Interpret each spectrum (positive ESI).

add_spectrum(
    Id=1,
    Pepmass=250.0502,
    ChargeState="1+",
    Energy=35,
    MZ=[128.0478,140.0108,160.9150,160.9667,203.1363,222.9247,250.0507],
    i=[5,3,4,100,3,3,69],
    ann=["C4H11KNO+","","","C3H6KO3S+","","","C7H17KNO4S+ precursor"]
)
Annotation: Ion formula C7H17KNO4S+; adduct and structure open. This ion alone may not settle the call. RT 18.9 min.

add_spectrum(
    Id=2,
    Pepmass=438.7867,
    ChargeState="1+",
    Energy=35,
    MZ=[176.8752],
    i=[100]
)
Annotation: Not annotated. RT 18.9 min.

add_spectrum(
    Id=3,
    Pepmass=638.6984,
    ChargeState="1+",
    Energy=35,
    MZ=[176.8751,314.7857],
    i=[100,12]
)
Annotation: No annotation. RT 19.1 min.

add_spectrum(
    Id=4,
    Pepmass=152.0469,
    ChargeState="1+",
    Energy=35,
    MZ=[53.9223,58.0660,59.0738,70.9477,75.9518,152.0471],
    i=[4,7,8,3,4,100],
    ann=["","C3H8N+","","","","C6H11KNO+ precursor"]
)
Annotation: Ion formula C6H11KNO+; adduct and structure open. This ion alone may not settle the call. RT 19.3 min.

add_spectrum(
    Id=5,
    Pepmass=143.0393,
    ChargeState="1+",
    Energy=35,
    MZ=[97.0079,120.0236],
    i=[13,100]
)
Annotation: Unknown. RT 19.4 min.

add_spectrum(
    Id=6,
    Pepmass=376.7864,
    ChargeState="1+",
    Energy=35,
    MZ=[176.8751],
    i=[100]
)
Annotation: Unassigned. RT 19.6 min.

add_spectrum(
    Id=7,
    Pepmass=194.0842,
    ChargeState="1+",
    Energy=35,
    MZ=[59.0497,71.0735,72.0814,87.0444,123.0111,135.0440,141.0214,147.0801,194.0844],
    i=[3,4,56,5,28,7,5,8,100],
    ann=["C3H7O+","","C4H10N+","C4H7O2+","C3H7O3S+","","","","C7H16NO3S+ precursor"]
)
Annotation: Tentative composition C7H16NO3S+. RT 19.7 min.

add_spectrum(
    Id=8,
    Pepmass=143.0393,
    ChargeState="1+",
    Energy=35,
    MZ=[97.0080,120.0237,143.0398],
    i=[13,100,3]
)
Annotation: Unassigned. RT 19.8 min.

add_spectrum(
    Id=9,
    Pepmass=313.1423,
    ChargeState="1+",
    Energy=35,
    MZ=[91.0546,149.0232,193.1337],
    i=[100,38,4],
    ann=["C7H7+","C8H5O3+",""]
)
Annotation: Ion formula C19H21O4+; adduct and structure open. Class: Benzene and substituted derivatives. RT 20.6 min.

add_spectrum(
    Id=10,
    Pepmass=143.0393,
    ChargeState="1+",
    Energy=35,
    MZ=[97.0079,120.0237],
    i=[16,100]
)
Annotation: No confident match or formula. RT 21.1 min.

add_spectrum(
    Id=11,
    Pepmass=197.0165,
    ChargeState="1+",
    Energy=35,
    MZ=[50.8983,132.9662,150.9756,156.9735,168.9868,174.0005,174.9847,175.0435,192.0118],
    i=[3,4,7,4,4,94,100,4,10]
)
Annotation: Unknown. RT 21.4 min.

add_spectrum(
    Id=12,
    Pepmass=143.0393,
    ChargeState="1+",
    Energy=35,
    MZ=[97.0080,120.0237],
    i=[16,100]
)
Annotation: No confident match or formula. RT 21.5 min.

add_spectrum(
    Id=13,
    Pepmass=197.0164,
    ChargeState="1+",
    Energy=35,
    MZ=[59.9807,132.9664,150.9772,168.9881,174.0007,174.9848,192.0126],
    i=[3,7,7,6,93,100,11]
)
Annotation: Unassigned. RT 22.2 min.

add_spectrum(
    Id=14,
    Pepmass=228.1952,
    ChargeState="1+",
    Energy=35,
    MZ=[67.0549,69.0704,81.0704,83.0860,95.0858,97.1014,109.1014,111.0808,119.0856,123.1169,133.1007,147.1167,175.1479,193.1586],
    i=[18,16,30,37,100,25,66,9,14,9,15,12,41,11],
    ann=["C5H7+","C5H9+","C6H9+","C6H11+","C7H11+","C7H13+","C8H13+","C7H11O+","C9H11+","C9H15+","C10H13+","C11H15+","C13H19+","C13H21O+"]
)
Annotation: Ion formula C13H26NO2+; adduct and structure open. Class: Fatty Acyls. RT 22.9 min.

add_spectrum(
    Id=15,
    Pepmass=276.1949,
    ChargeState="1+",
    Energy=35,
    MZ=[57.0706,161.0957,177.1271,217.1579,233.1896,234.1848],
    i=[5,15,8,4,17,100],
    ann=["C4H9+","C11H13O+","C12H17O+","","C16H25O+","C15H24NO+"]
)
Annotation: Ion formula C17H26NO2+; adduct and structure open. RT 22.9 min.

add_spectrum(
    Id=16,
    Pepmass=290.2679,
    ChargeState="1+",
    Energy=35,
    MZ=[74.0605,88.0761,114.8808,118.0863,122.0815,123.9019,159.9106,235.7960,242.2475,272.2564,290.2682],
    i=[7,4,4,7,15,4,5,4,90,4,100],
    ann=["C3H8NO+","C4H10NO+","","C5H12NO2+","C4H12NO3+","","","","C15H32NO+","","C16H36NO3+ precursor"]
)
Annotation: C16H36NO3+; most likely C16H35NO3 as [M+H]+. No structure assigned. RT 23.0 min.
Ranked candidates for C16H35NO3 [M+H]+: 46% N,N-bis(2-hydroxyethyl)dodecan-1-amine oxide, CCCCCCCCCCCC[N+]([O-])(CCO)CCO; 54% none of these

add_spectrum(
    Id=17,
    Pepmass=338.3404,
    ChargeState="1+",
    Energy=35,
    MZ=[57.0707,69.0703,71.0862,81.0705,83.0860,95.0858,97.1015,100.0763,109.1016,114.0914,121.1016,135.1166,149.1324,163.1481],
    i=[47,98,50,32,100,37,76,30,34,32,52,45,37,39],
    ann=["C4H9+","C5H9+","C5H11+","C6H9+","C6H11+","C7H11+","C7H13+","C5H10NO+","C8H13+","C6H12NO+","C9H13+","C10H15+","C11H17+","C12H19+"]
)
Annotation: Level 3: C22H43NO | [M+H]+ | FA 22:1 amide or isomer. The chain is known only by its carbons and double bonds. RT 23.1 min.

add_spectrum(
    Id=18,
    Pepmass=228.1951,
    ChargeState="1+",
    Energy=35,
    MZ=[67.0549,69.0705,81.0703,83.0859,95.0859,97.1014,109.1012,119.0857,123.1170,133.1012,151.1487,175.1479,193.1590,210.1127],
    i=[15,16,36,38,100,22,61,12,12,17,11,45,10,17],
    ann=["C5H7+","C5H9+","C6H9+","C6H11+","C7H11+","C7H13+","C8H13+","C9H11+","C9H15+","C10H13+","C11H19+","C13H19+","C13H21O+",""]
)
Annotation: Ion formula C13H26NO2+; adduct and structure open. RT 23.3 min.

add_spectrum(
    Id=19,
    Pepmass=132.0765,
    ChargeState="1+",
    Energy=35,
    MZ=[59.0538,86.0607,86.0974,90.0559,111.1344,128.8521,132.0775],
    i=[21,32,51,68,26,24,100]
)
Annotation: Not annotated. RT 23.6 min.

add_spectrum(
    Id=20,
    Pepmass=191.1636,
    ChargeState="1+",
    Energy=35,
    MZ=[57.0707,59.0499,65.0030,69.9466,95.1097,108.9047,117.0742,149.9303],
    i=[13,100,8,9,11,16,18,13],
    ann=["C4H9+","C3H7O+","","","","","",""]
)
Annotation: C10H23O3+; most likely C10H22O3 as [M+H]+. No structure assigned. RT 23.8 min.
Ranked candidates for C10H22O3 [M+H]+: 19% 1-(1-butoxypropan-2-yloxy)propan-2-ol, CCCCOCC(C)OCC(C)O; 3% 2-(2-butoxypropoxy)propan-1-ol, CCCCOC(C)COC(C)CO; 78% none of these

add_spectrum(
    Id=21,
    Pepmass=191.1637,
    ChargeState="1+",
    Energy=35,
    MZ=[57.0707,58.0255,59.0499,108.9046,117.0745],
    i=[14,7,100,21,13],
    ann=["C4H9+","","C3H7O+","",""]
)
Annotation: C10H23O3+; most likely C10H22O3 as [M+H]+. No structure assigned. RT 24.2 min.
Ranked candidates for C10H22O3 [M+H]+: 19% 1-(1-butoxypropan-2-yloxy)propan-2-ol, CCCCOCC(C)OCC(C)O; 3% 2-(2-butoxypropoxy)propan-1-ol, CCCCOC(C)COC(C)CO; 78% none of these

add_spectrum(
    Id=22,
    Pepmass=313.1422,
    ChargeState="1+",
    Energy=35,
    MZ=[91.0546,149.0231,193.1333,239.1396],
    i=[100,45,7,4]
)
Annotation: No confident match or formula. RT 26.4 min.

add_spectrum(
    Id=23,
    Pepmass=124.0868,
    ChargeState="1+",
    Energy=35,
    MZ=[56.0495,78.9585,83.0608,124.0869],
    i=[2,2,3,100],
    ann=["C3H6N+","","C4H7N2+","C6H10N3+ precursor"]
)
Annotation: Ion formula C6H10N3+; adduct and structure open. RT 27.4 min.

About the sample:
Sample origin: Mus musculus
Acquired on: Thermo Q Exactive Orbitrap
Preparation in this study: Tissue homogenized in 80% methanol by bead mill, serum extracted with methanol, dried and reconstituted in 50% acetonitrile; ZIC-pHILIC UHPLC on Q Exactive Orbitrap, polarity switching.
Sample metadata: health: normal pregnancy (euglycemic); treatment: 13C-glucose infusion of dam for 3 hours; genotype: wild type dam; time: embryonic day 15; material: fetal brain
Dataset: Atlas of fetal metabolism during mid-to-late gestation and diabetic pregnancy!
